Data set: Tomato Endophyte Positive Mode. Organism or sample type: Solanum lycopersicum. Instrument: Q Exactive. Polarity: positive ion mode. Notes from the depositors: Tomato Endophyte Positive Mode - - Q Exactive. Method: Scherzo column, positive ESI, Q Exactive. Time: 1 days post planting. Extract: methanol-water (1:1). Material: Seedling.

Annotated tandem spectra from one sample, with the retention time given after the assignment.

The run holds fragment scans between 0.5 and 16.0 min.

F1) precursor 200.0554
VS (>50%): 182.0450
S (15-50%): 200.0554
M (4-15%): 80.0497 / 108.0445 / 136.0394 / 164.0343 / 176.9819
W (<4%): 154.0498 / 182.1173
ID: Ion C8H10NO5+, likely [M+H]+ of C8H9NO5; structure open. RT = 2.9 min.
Assigned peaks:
  80.0497 = C5H6N+
  108.0445 = C6H6NO+ (C2H4O4 lost)
  136.0394 = C7H6NO2+ (CH2O2 + H2O lost)
  164.0343 = C8H6NO3+ (2 H2O lost)
  182.0450 = C8H8NO4+ (H2O lost)
  200.0554 = precursor
Candidates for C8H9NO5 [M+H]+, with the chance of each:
  0.14 3-hydroxy-4,5-bis(hydroxymethyl)pyridine-2-carboxylic acid, O=C(O)c1ncc(CO)c(CO)c1O
  0.86 something else

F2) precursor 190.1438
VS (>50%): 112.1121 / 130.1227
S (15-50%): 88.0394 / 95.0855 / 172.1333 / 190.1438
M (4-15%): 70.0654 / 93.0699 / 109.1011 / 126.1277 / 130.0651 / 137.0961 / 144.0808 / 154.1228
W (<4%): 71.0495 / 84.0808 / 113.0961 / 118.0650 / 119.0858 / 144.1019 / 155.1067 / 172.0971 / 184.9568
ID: Ion C9H20NO3+, likely [M+H]+ of C9H19NO3; structure open. Class: Carboxylic acids and derivatives. RT = 7.8 min.
Assigned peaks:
  70.0654 = C4H8N+
  88.0394 = C3H6NO2+
  93.0699 = C7H9+ (C2H11NO3 lost)
  95.0855 = C7H11+ (C2H9NO3 lost)
  109.1011 = C8H13+ (CH7NO3 lost)
  112.1121 = C7H14N+ (C2H6O3 lost)
  126.1277 = C8H16N+ (CH2O2 + H2O lost)
  130.1227 = C7H16NO+ (C2H4O2 lost)
  137.0961 = C9H13O+ (2 H2O + NH3 lost)
  154.1228 = C9H16NO+ (2 H2O lost)
  172.1333 = C9H18NO2+ (H2O lost)
  190.1438 = precursor
Candidates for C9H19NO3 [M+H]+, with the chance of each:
  0.19 CCCCCC(O)C(N)CC(=O)O (in silico)
  0.03 CCCCC(O)CC(N)CC(=O)O (in silico)
  0.78 something else

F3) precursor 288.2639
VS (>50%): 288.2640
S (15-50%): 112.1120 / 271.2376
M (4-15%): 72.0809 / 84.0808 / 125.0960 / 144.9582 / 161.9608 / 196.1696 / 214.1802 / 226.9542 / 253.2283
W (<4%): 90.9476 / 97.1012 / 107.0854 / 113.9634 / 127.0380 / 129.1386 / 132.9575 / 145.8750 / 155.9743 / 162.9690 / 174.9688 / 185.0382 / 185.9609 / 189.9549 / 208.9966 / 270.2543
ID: Ion C15H34N3O2+, likely [M+H]+ of C15H33N3O2; structure open. RT = 3.8 min.
Assigned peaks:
  72.0809 = C4H10N+
  84.0808 = C5H10N+
  97.1012 = C7H13+
  107.0854 = C8H11+
  112.1120 = C7H14N+
  125.0960 = C8H13O+
  129.1386 = C7H17N2+
  196.1696 = C12H22NO+ (C3H12N2O lost)
  214.1802 = C12H24NO2+ (C3H10N2 lost)
  253.2283 = C15H29N2O+ (H2O + NH3 lost)
  270.2543 = C15H32N3O+ (H2O lost)
  271.2376 = C15H31N2O2+ (NH3 lost)
  288.2640 = precursor

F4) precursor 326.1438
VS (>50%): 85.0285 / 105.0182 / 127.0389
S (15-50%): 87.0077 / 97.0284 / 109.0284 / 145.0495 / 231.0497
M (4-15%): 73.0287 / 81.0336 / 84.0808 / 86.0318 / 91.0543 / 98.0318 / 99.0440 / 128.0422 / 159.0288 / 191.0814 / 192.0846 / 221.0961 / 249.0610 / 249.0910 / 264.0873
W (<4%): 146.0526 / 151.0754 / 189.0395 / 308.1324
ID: Ion C12H24NO9+, likely [M+NH4]+ of C12H20O9; structure open. Class: Organooxygen compounds. RT = 8.3 min.
Assigned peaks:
  73.0287 = C3H5O2+
  81.0336 = C5H5O+
  85.0285 = C4H5O2+
  87.0077 = C3H3O3+
  91.0543 = C7H7+
  97.0284 = C5H5O2+
  99.0440 = C5H7O2+
  105.0182 = C3H5O4+
  109.0284 = C6H5O2+
  127.0389 = C6H7O3+
  145.0495 = C6H9O4+
  159.0288 = C6H7O5+
  231.0497 = C9H11O7+ (C3H13NO2 lost)
  249.0610 = C9H13O8+ (C3H11NO lost)
Candidates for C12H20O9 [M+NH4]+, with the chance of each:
  0.15 CC(C)OC1OC(COC(=O)CC(=O)O)C(O)C(O)C1O (in silico)
  0.07 CCCOC1OC(COC(=O)CC(=O)O)C(O)C(O)C1O (in silico)
  0.78 something else

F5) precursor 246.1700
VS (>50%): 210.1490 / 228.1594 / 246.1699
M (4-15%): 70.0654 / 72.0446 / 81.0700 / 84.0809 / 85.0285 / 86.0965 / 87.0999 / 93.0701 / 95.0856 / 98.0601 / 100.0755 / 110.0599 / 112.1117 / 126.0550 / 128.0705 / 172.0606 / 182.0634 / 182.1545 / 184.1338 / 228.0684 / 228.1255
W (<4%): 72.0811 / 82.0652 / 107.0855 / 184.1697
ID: The ion is C12H24NO4+. RT = 7.7 min.
Assigned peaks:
  70.0654 = C4H8N+
  72.0446 = C3H6NO+
  72.0811 = C4H10N+
  81.0700 = C6H9+
  82.0652 = C5H8N+
  84.0809 = C5H10N+
  85.0285 = C4H5O2+
  86.0965 = C5H12N+
  93.0701 = C7H9+
  95.0856 = C7H11+
  98.0601 = C5H8NO+
  100.0755 = C5H10NO+
  107.0855 = C8H11+
  110.0599 = C6H8NO+
  112.1117 = C7H14N+
  126.0550 = C6H8NO2+
  128.0705 = C6H10NO2+
  182.1545 = C11H20NO+ (CH2O2 + H2O lost)
  184.1338 = C10H18NO2+ (C2H6O2 lost)
  184.1697 = C11H22NO+ (CH2O3 lost)
  210.1490 = C12H20NO2+ (2 H2O lost)
  228.1594 = C12H22NO3+ (H2O lost)
  246.1699 = precursor

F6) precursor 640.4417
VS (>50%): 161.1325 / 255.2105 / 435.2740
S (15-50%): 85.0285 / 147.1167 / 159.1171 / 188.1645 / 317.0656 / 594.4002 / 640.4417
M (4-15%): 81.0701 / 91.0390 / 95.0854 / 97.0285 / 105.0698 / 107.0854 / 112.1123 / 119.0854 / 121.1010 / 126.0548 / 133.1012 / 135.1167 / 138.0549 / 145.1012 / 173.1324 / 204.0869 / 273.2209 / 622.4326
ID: Tentative composition C35H62NO9+. RT = 8.5 min.
Assigned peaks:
  81.0701 = C6H9+
  85.0285 = C4H5O2+
  91.0390 = C3H7O3+
  95.0854 = C7H11+
  97.0285 = C5H5O2+
  105.0698 = C8H9+
  107.0854 = C8H11+
  112.1123 = C7H14N+
  119.0854 = C9H11+
  121.1010 = C9H13+
  126.0548 = C6H8NO2+
  133.1012 = C10H13+
  135.1167 = C10H15+
  138.0549 = C7H8NO2+
  145.1012 = C11H13+
  147.1167 = C11H15+
  159.1171 = C12H15+
  161.1325 = C12H17+
  173.1324 = C13H17+
  188.1645 = C10H22NO2+
  204.0869 = C8H14NO5+
  255.2105 = C19H27+
  273.2209 = C19H29O+
  435.2740 = C25H39O6+
  594.4002 = C33H56NO8+ (C2H6O lost)
  622.4326 = C35H60NO8+ (H2O lost)
  640.4417 = precursor

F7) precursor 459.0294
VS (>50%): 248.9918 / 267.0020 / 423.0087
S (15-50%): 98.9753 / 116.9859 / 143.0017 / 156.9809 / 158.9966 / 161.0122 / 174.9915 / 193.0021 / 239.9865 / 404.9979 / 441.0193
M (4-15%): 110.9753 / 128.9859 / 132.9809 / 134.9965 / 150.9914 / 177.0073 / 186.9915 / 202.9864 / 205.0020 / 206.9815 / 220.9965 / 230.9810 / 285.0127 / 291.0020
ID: C10H21O16P2+ fits the precursor and fragments; [M+H]+ of C10H20O16P2. Structure not assigned. RT = 3.1 min.
Assigned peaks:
  116.9859 = H7O3P2+
  128.9859 = CH7O3P2+
  143.0017 = C2H9O3P2+
  156.9809 = C2H7O4P2+
  158.9966 = C2H9O4P2+
  161.0122 = C2H11O4P2+
  174.9915 = C2H9O5P2+
  177.0073 = C2H11O5P2+
  186.9915 = C3H9O5P2+
  193.0021 = C2H11O6P2+
  202.9864 = C3H9O6P2+
  205.0020 = C3H11O6P2+
  206.9815 = C2H9O7P2+
  220.9965 = C3H11O7P2+
  230.9810 = C4H9O7P2+
  248.9918 = C4H11O8P2+
  267.0020 = C4H13O9P2+
  285.0127 = C4H15O10P2+
  291.0020 = C6H13O9P2+
  404.9979 = C10H15O13P2+ (3 H2O lost)
  423.0087 = C10H17O14P2+ (2 H2O lost)
  441.0193 = C10H19O15P2+ (H2O lost)

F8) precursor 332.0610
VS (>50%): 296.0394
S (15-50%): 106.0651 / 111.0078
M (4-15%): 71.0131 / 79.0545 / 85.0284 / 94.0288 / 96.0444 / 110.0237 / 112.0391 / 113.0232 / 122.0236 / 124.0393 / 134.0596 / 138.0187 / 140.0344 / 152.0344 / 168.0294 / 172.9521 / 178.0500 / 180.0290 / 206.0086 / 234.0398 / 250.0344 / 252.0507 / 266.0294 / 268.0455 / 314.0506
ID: The ion is C12H14NO10+. RT = 4.5 min.
Assigned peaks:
  71.0131 = C3H3O2+
  79.0545 = C6H7+
  85.0284 = C4H5O2+
  94.0288 = C5H4NO+
  96.0444 = C5H6NO+
  106.0651 = C7H8N+
  110.0237 = C5H4NO2+
  111.0078 = C5H3O3+
  112.0391 = C5H6NO2+
  113.0232 = C5H5O3+
  122.0236 = C6H4NO2+
  124.0393 = C6H6NO2+
  134.0596 = C8H8NO+
  138.0187 = C6H4NO3+
  140.0344 = C6H6NO3+
  152.0344 = C7H6NO3+
  168.0294 = C7H6NO4+
  178.0500 = C9H8NO3+
  180.0290 = C8H6NO4+
  234.0398 = C11H8NO5+ (CH6O5 lost)
  250.0344 = C11H8NO6+ (CH6O4 lost)
  252.0507 = C11H10NO6+ (CH4O4 lost)
  266.0294 = C11H8NO7+ (CH6O3 lost)
  268.0455 = C11H10NO7+ (CH2O2 + H2O lost)
  296.0394 = C12H10NO8+ (2 H2O lost)
  314.0506 = C12H12NO9+ (H2O lost)

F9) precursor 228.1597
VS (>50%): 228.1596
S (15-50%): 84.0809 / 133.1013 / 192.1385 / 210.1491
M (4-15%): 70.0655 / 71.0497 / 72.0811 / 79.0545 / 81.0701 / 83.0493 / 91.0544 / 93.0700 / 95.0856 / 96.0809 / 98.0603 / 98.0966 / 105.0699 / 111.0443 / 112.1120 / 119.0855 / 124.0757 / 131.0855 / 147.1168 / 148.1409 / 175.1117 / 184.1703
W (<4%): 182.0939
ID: Tentative composition C12H22NO3+. RT = 7.4 min.
Assigned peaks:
  70.0655 = C4H8N+
  71.0497 = C4H7O+
  72.0811 = C4H10N+
  79.0545 = C6H7+
  81.0701 = C6H9+
  83.0493 = C5H7O+
  84.0809 = C5H10N+
  91.0544 = C7H7+
  93.0700 = C7H9+
  95.0856 = C7H11+
  96.0809 = C6H10N+
  98.0603 = C5H8NO+
  98.0966 = C6H12N+
  105.0699 = C8H9+
  111.0443 = C6H7O2+
  112.1120 = C7H14N+
  119.0855 = C9H11+
  124.0757 = C7H10NO+
  131.0855 = C10H11+ (C2H11NO3 lost)
  133.1013 = C10H13+ (C2H9NO3 lost)
  147.1168 = C11H15+ (CH7NO3 lost)
  175.1117 = C12H15O+ (2 H2O + NH3 lost)
  184.1703 = C11H22NO+ (CO2 lost)
  192.1385 = C12H18NO+ (2 H2O lost)
  210.1491 = C12H20NO2+ (H2O lost)
  228.1596 = precursor

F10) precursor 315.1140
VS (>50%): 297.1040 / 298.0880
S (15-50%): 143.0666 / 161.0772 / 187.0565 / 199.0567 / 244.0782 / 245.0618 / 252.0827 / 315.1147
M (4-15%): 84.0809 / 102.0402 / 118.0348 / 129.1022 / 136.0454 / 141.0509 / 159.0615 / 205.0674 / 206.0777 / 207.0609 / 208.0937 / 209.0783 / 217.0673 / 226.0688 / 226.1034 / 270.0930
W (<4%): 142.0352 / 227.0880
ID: Formula only (level 4): ion C14H17F2N2O4+; adduct uncertain. RT = 1.1 min.
Assigned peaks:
  84.0809 = C5H10N+
  129.1022 = C6H13N2O+
  141.0509 = C8H7F2+
  143.0666 = C8H9F2+
  159.0615 = C8H9F2O+
  161.0772 = C8H11F2O+
  187.0565 = C9H9F2O2+
  199.0567 = C10H9F2O2+
  205.0674 = C9H11F2O3+
  206.0777 = C12H10F2N+
  207.0609 = C12H9F2O+
  208.0937 = C12H12F2N+
  209.0783 = C12H11F2O+
  217.0673 = C10H11F2O3+ (C4H6N2O lost)
  226.1034 = C12H14F2NO+ (C2H3NO3 lost)
  244.0782 = C11H12F2NO3+ (C3H5NO lost)
  245.0618 = C11H11F2O4+ (C3H6N2 lost)
  252.0827 = C13H12F2NO2+ (CH5NO2 lost)
  270.0930 = C13H14F2NO3+ (CH3NO lost)
  297.1040 = C14H15F2N2O3+ (H2O lost)
  298.0880 = C14H14F2NO4+ (NH3 lost)
  315.1147 = precursor

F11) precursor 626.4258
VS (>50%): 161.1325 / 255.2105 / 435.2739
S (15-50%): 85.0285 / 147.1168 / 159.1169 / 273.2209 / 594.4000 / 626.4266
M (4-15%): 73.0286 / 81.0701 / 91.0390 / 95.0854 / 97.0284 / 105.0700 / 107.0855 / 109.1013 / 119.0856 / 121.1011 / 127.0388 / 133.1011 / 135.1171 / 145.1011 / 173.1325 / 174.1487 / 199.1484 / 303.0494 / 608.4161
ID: Ion C34H60NO9+, likely [M+H]+ of C34H59NO9; structure open. Class: Steroids and steroid derivatives. RT = 8.4 min.
Assigned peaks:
  73.0286 = C3H5O2+
  81.0701 = C6H9+
  85.0285 = C4H5O2+
  91.0390 = C3H7O3+
  95.0854 = C7H11+
  97.0284 = C5H5O2+
  105.0700 = C8H9+
  107.0855 = C8H11+
  109.1013 = C8H13+
  119.0856 = C9H11+
  121.1011 = C9H13+
  127.0388 = C6H7O3+
  133.1011 = C10H13+
  135.1171 = C10H15+
  145.1011 = C11H13+
  147.1168 = C11H15+
  159.1169 = C12H15+
  161.1325 = C12H17+
  173.1325 = C13H17+
  174.1487 = C9H20NO2+
  199.1484 = C15H19+
  255.2105 = C19H27+
  273.2209 = C19H29O+
  435.2739 = C25H39O6+
  594.4000 = C33H56NO8+ (CH4O lost)
  608.4161 = C34H58NO8+ (H2O lost)
  626.4266 = precursor

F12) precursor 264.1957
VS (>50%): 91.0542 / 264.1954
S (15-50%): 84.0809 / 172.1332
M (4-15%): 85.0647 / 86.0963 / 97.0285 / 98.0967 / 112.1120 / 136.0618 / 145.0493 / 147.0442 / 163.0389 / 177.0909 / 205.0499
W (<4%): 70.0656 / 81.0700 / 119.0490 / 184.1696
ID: The ion is C16H26NO2+. RT = 8.1 min.
Assigned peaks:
  84.0809 = C5H10N+
  85.0647 = C5H9O+
  86.0963 = C5H12N+
  91.0542 = C7H7+
  97.0285 = C5H5O2+
  98.0967 = C6H12N+
  112.1120 = C7H14N+
  172.1332 = C9H18NO2+ (C7H8 lost)
  177.0909 = C11H13O2+ (C5H13N lost)
  264.1954 = precursor

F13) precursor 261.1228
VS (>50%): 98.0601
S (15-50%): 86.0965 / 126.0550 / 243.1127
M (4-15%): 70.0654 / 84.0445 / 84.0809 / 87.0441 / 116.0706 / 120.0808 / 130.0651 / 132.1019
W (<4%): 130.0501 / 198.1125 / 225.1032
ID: Tentative composition C14H17N2O3+. RT = 7.8 min.
Assigned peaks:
  70.0654 = C4H8N+
  84.0445 = C4H6NO+
  84.0809 = C5H10N+
  86.0965 = C5H12N+
  87.0441 = C4H7O2+
  98.0601 = C5H8NO+
  116.0706 = C5H10NO2+
  120.0808 = C8H10N+
  126.0550 = C6H8NO2+
  130.0651 = C9H8N+
  243.1127 = C14H15N2O2+ (H2O lost)

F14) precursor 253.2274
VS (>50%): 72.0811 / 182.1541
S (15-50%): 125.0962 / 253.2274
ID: The ion is C15H29N2O+. RT = 7.4 min.
Assigned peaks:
  72.0811 = C4H10N+
  125.0962 = C8H13O+
  182.1541 = C11H20NO+ (C4H9N lost)
  253.2274 = precursor

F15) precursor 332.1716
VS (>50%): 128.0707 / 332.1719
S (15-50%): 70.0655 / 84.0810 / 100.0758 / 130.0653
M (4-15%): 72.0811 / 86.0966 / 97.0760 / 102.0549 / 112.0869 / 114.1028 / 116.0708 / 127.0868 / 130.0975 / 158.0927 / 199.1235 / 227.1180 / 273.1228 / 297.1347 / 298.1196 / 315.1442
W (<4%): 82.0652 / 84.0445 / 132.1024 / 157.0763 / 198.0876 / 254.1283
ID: Tentative composition C16H22N5O3+. Class: Carboxylic acids and derivatives. RT = 7.4 min.
Assigned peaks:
  70.0655 = C4H8N+
  72.0811 = C4H10N+
  82.0652 = C5H8N+
  84.0445 = C4H6NO+
  84.0810 = C5H10N+
  86.0966 = C5H12N+
  97.0760 = C5H9N2+
  100.0758 = C5H10NO+
  102.0549 = C4H8NO2+
  112.0869 = C5H10N3+
  114.1028 = C5H12N3+
  116.0708 = C5H10NO2+
  127.0868 = C6H11N2O+
  128.0707 = C6H10NO2+
  130.0653 = C9H8N+
  130.0975 = C5H12N3O+
  157.0763 = C10H9N2+
  158.0927 = C6H12N3O2+
  198.0876 = C8H12N3O3+
  199.1235 = C13H15N2+
  227.1180 = C14H15N2O+
  254.1283 = C15H16N3O+ (CH6N2O2 lost)
  273.1228 = C15H17N2O3+ (CH5N3 lost)
  297.1347 = C16H17N4O2+ (H2O + NH3 lost)
  315.1442 = C16H19N4O3+ (NH3 lost)
  332.1719 = precursor

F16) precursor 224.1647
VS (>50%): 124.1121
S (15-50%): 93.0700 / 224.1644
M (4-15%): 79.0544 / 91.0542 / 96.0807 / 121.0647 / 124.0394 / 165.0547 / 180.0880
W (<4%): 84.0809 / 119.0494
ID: C13H21NO2, [M+H]+: Tropigline or an isomer (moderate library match). C(C)=C(C)C(=O)OC1CC2CCC(C1)N2C. RT = 8.0 min.
Assigned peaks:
  91.0542 = C7H7+
  93.0700 = C7H9+
  96.0807 = C6H10N+
  124.1121 = C8H14N+
  224.1644 = precursor

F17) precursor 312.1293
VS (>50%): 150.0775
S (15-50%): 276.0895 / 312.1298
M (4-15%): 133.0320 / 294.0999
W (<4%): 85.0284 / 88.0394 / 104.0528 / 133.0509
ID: Ion C12H18N5O5+, likely [M+H]+ of C12H17N5O5; structure open. RT = 1.7 min.
Assigned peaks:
  150.0775 = C6H8N5+
  312.1298 = precursor

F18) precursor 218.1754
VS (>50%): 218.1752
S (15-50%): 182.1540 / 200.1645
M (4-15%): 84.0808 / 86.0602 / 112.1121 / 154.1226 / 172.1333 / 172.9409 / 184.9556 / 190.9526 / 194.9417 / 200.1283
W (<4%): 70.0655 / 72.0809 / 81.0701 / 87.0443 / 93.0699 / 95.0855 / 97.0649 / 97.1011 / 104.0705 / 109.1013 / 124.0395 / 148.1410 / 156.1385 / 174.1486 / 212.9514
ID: Ion C11H24NO3+, likely [M+H]+ of C11H23NO3; structure open. RT = 7.8 min.
Assigned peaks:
  70.0655 = C4H8N+
  72.0809 = C4H10N+
  81.0701 = C6H9+
  84.0808 = C5H10N+
  86.0602 = C4H8NO+
  87.0443 = C4H7O2+
  93.0699 = C7H9+
  95.0855 = C7H11+
  97.0649 = C6H9O+
  97.1011 = C7H13+
  104.0705 = C4H10NO2+
  109.1013 = C8H13+
  112.1121 = C7H14N+
  154.1226 = C9H16NO+ (C2H8O2 lost)
  156.1385 = C9H18NO+ (C2H6O2 lost)
  172.1333 = C9H18NO2+ (C2H6O lost)
  174.1486 = C9H20NO2+ (C2H4O lost)
  182.1540 = C11H20NO+ (2 H2O lost)
  200.1645 = C11H22NO2+ (H2O lost)
  218.1752 = precursor
Candidates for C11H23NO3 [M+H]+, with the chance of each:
  0.35 9-(2-hydroxyethylamino)nonanoic acid, O=C(O)CCCCCCCCNCCO
  0.03 8-(3-hydroxypropylamino)octanoic acid, O=C(O)CCCCCCCNCCCO
  0.62 something else
